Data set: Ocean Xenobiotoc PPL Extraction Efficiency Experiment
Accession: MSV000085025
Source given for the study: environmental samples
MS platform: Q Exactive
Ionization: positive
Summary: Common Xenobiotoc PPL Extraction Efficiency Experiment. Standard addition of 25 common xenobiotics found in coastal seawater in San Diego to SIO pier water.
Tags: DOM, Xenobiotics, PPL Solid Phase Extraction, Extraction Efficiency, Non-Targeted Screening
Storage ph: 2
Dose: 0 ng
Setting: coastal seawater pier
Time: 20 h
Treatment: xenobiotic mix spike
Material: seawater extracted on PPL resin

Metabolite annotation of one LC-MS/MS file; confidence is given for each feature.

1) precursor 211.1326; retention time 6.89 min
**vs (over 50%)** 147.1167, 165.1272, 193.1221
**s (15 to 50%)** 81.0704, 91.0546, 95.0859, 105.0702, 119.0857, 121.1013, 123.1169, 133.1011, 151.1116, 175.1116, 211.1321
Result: Composition C12H19O3+; not identified further. Estimated probability 1.00.
Annotated peaks: 211.1321 C12H19O3+ (precursor) | 193.1221 C12H17O2+ | 175.1116 C12H15O+ | 165.1272 C11H17O+ | 151.1116 C10H15O+ | 147.1167 C11H15+ | 123.1169 C9H15+ | 121.1013 C9H13+ | 119.0857 C9H11+ | 105.0702 C8H9+ | 95.0859 C7H11+ | 91.0546 C7H7+ | 81.0704 C6H9+

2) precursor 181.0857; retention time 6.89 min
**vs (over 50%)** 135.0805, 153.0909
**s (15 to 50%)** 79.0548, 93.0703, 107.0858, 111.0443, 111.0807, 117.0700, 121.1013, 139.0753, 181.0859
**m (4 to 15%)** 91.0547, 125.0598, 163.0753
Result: Composition C10H13O3+; not identified further. Estimated probability 1.00.
Annotated peaks: 181.0859 C10H13O3+ (precursor) | 163.0753 C10H11O2+ | 153.0909 C9H13O2+ | 139.0753 C8H11O2+ | 135.0805 C9H11O+ | 125.0598 C7H9O2+ | 117.0700 C9H9+ | 111.0807 C7H11O+ | 111.0443 C6H7O2+ | 107.0858 C8H11+ | 93.0703 C7H9+ | 91.0547 C7H7+ | 79.0548 C6H7+

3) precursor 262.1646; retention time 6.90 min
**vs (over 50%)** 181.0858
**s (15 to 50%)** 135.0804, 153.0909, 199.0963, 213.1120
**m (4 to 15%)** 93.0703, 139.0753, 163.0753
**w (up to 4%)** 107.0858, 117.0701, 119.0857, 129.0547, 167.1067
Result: Ion C12H24NO5+, likely [M+NH4]+ of C12H20O5; structure open. Estimated probability 0.98.
Annotated peaks: 213.1120 C11H17O4+ | 199.0963 C10H15O4+ | 181.0858 C10H13O3+ | 163.0753 C10H11O2+ | 153.0909 C9H13O2+ | 139.0753 C8H11O2+ | 135.0804 C9H11O+ | 93.0703 C7H9+

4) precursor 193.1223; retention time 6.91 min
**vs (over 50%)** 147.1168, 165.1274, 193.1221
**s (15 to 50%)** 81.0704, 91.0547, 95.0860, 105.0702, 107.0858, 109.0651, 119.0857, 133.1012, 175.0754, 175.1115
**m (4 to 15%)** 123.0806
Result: Composition C12H17O2+; not identified further. Possibly formed in the source. Estimated probability 1.00.
Annotated peaks: 193.1221 C12H17O2+ (precursor) | 175.1115 C12H15O+ | 165.1274 C11H17O+ | 147.1168 C11H15+ | 123.0806 C8H11O+ | 119.0857 C9H11+ | 109.0651 C7H9O+ | 107.0858 C8H11+ | 105.0702 C8H9+ | 95.0860 C7H11+ | 91.0547 C7H7+ | 81.0704 C6H9+

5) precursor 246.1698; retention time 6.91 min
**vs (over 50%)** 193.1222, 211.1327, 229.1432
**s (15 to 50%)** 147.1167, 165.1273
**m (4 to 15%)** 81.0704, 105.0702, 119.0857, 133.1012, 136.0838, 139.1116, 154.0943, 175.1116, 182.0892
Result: Ion C12H24NO4+, likely [M+NH4]+ of C12H20O4; structure open. Estimated probability 1.00.
Annotated peaks: 229.1432 C12H21O4+ | 211.1327 C12H19O3+ | 193.1222 C12H17O2+ | 175.1116 C12H15O+ | 165.1273 C11H17O+ | 147.1167 C11H15+ | 139.1116 C9H15O+ | 119.0857 C9H11+ | 105.0702 C8H9+ | 81.0704 C6H9+

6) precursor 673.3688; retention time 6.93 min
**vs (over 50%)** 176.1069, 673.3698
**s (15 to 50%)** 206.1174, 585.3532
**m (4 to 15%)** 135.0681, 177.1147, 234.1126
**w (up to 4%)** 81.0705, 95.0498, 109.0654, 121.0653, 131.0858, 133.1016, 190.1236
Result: Unassigned.

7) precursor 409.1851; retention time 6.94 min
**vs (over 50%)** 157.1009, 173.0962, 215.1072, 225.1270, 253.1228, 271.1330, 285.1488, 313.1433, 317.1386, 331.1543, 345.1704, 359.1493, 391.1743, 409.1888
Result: Ion C21H29O8+, likely [M+H]+ of C21H28O8; structure open. Estimated probability 0.95.
Annotated peaks: 409.1888 C21H29O8+ (precursor) | 359.1493 C20H23O6+ | 345.1704 C20H25O5+ | 331.1543 C19H23O5+ | 317.1386 C18H21O5+ | 313.1433 C19H21O4+ | 285.1488 C18H21O3+ | 271.1330 C17H19O3+ | 215.1072 C14H15O2+ | 173.0962 C12H13O+ | 157.1009 C12H13+

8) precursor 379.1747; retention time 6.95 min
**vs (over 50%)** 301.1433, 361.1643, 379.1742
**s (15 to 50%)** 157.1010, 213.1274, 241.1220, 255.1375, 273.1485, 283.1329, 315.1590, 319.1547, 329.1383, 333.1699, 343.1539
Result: Composition C20H27O7+; not identified further. Estimated probability 1.00.
Annotated peaks: 379.1742 C20H27O7+ (precursor) | 343.1539 C20H23O5+ | 333.1699 C19H25O5+ | 329.1383 C19H21O5+ | 319.1547 C18H23O5+ | 315.1590 C19H23O4+ | 301.1433 C18H21O4+ | 283.1329 C18H19O3+ | 273.1485 C17H21O3+ | 241.1220 C16H17O2+ | 213.1274 C15H17O+ | 157.1010 C12H13+

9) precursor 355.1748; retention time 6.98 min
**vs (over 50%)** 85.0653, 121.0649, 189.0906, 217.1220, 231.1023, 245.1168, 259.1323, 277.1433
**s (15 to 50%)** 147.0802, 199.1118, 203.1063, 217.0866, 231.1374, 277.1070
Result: Ion C18H27O7+, likely [M+H]+ of C18H26O7; structure open. Estimated probability 0.92.
Annotated peaks: 277.1433 C16H21O4+ | 277.1070 C15H17O5+ | 217.1220 C14H17O2+ | 203.1063 C13H15O2+ | 189.0906 C12H13O2+ | 147.0802 C10H11O+ | 121.0649 C8H9O+ | 85.0653 C5H9O+

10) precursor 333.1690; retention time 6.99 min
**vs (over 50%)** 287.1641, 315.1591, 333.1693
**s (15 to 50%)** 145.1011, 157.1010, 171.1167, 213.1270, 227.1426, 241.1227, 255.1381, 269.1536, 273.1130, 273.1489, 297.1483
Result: Composition C19H25O5+; not identified further. Estimated probability 1.00.
Annotated peaks: 333.1693 C19H25O5+ (precursor) | 315.1591 C19H23O4+ | 297.1483 C19H21O3+ | 287.1641 C18H23O3+ | 273.1489 C17H21O3+ | 273.1130 C16H17O4+ | 269.1536 C18H21O2+ | 255.1381 C17H19O2+ | 241.1227 C16H17O2+ | 213.1270 C15H17O+ | 171.1167 C13H15+ | 157.1010 C12H13+ | 145.1011 C11H13+

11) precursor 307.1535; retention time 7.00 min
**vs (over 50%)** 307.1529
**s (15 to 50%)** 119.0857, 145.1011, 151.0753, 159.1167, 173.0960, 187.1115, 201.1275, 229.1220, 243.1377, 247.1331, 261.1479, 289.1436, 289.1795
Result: Composition C17H23O5+; not identified further. Estimated probability 1.00.
Ranked candidates for C17H22O5 [M+H]+: Tenulin, CC1CC2OC(=O)C3(C)C2C(OC3(C)O)C2(C)C(=O)C=CC12: 0.12 | not listed: 0.88
Annotated peaks: 307.1529 C17H23O5+ (precursor) | 289.1436 C17H21O4+ | 247.1331 C15H19O3+ | 243.1377 C16H19O2+ | 229.1220 C15H17O2+ | 201.1275 C14H17O+ | 187.1115 C13H15O+ | 173.0960 C12H13O+ | 159.1167 C12H15+ | 151.0753 C9H11O2+ | 145.1011 C11H13+ | 119.0857 C9H11+

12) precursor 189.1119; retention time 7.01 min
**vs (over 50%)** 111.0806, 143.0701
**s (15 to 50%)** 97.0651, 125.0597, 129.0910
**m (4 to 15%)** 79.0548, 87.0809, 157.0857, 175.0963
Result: Ion C9H17O4+, likely [M+H]+ of C9H16O4; structure open. Estimated probability 0.97.
Annotated peaks: 175.0963 C8H15O4+ | 157.0857 C8H13O3+ | 143.0701 C7H11O3+ | 129.0910 C7H13O2+ | 125.0597 C7H9O2+ | 111.0806 C7H11O+ | 97.0651 C6H9O+ | 87.0809 C5H11O+ | 79.0548 C6H7+

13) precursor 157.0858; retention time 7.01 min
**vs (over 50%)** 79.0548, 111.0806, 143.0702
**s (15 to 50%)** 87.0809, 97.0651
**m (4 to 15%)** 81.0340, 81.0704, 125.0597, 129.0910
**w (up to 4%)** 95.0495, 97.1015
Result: Composition C8H13O3+; not identified further. Possibly formed in the source. Estimated probability 1.00.
Annotated peaks: 143.0702 C7H11O3+ | 129.0910 C7H13O2+ | 125.0597 C7H9O2+ | 111.0806 C7H11O+ | 97.0651 C6H9O+ | 87.0809 C5H11O+ | 81.0704 C6H9+ | 81.0340 C5H5O+ | 79.0548 C6H7+

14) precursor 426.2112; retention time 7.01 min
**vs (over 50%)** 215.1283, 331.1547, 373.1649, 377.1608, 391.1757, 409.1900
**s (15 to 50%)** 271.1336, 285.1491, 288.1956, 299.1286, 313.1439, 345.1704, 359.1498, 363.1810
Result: Composition C21H32NO8+; not identified further. Estimated probability 1.00.
Annotated peaks: 391.1757 C21H27O7+ | 377.1608 C20H25O7+ | 373.1649 C21H25O6+ | 363.1810 C20H27O6+ | 359.1498 C20H23O6+ | 345.1704 C20H25O5+ | 331.1547 C19H23O5+ | 313.1439 C19H21O4+ | 299.1286 C18H19O4+ | 288.1956 C18H26NO2+ | 285.1491 C18H21O3+ | 215.1283 C11H19O4+

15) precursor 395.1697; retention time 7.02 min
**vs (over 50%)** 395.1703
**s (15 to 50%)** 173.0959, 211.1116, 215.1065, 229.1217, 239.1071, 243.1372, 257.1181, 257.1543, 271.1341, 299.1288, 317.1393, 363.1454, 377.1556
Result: Ion C20H27O8+, likely [M+H]+ of C20H26O8; structure open. Estimated probability 0.92.
Annotated peaks: 395.1703 C20H27O8+ (precursor) | 363.1454 C19H23O7+ | 317.1393 C18H21O5+ | 299.1288 C18H19O4+ | 271.1341 C17H19O3+ | 257.1543 C17H21O2+ | 257.1181 C16H17O3+ | 215.1065 C14H15O2+ | 211.1116 C15H15O+ | 173.0959 C12H13O+

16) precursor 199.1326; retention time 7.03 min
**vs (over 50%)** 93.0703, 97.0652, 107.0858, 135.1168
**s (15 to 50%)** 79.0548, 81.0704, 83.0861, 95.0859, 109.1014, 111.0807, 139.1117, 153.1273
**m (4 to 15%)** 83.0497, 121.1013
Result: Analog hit: 10-Hydroxydecanoic acid | O=C(O)CCCCCCCCCO | [M+H-H2O]+ | delta +27.9949 | +CO. Ion formula C11H19O3+. Treat the relationship as a lead only.
Annotated peaks: 153.1273 C10H17O+ | 139.1117 C9H15O+ | 135.1168 C10H15+ | 111.0807 C7H11O+ | 109.1014 C8H13+ | 107.0858 C8H11+ | 97.0652 C6H9O+ | 95.0859 C7H11+ | 93.0703 C7H9+ | 83.0861 C6H11+ | 83.0497 C5H7O+ | 81.0704 C6H9+ | 79.0548 C6H7+

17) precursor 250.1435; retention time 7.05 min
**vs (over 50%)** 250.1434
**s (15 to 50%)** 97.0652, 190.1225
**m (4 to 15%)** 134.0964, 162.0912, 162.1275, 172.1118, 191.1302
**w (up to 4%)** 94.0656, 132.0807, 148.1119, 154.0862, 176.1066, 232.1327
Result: Composition C14H20NO3+; not identified further. Estimated probability 1.00.
Annotated peaks: 250.1434 C14H20NO3+ (precursor) | 191.1302 C12H17NO+• | 190.1225 C12H16NO+ | 176.1066 C11H14NO+ | 172.1118 C12H14N+ | 162.1275 C11H16N+ | 162.0912 C10H12NO+ | 148.1119 C10H14N+ | 134.0964 C9H12N+ | 97.0652 C6H9O+ | 94.0656 C6H8N+

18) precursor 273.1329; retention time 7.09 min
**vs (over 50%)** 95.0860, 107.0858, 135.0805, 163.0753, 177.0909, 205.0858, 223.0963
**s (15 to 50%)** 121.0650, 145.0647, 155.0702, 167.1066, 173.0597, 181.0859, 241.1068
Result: Ion C13H21O6+, likely [M+H]+ of C13H20O6; structure open. Estimated probability 0.98.
Annotated peaks: 241.1068 C12H17O5+ | 223.0963 C12H15O4+ | 205.0858 C12H13O3+ | 181.0859 C10H13O3+ | 177.0909 C11H13O2+ | 173.0597 C11H9O2+ | 167.1066 C10H15O2+ | 163.0753 C10H11O2+ | 155.0702 C8H11O3+ | 145.0647 C10H9O+ | 135.0805 C9H11O+ | 121.0650 C8H9O+ | 107.0858 C8H11+ | 95.0860 C7H11+

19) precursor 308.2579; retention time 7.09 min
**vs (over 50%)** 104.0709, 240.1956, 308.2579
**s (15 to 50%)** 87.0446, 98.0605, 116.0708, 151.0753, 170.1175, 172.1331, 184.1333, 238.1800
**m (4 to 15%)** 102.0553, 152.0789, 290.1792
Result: Composition C19H34NO2+; not identified further. Estimated probability 1.00.
Annotated peaks: 308.2579 C19H34NO2+ (precursor) | 240.1956 C14H26NO2+ | 238.1800 C14H24NO2+ | 184.1333 C10H18NO2+ | 172.1331 C9H18NO2+ | 170.1175 C9H16NO2+ | 151.0753 C9H11O2+ | 116.0708 C5H10NO2+ | 104.0709 C4H10NO2+ | 102.0553 C4H8NO2+ | 98.0605 C5H8NO+ | 87.0446 C4H7O2+

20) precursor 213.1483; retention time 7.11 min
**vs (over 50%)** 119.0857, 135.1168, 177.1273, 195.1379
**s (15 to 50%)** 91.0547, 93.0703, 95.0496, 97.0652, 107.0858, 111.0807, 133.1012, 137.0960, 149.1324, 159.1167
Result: Ion C12H21O3+, likely [M+H]+ of C12H20O3; structure open. Estimated probability 0.88.
Annotated peaks: 195.1379 C12H19O2+ | 177.1273 C12H17O+ | 159.1167 C12H15+ | 149.1324 C11H17+ | 137.0960 C9H13O+ | 135.1168 C10H15+ | 119.0857 C9H11+ | 111.0807 C7H11O+ | 107.0858 C8H11+ | 97.0652 C6H9O+ | 95.0496 C6H7O+ | 93.0703 C7H9+ | 91.0547 C7H7+
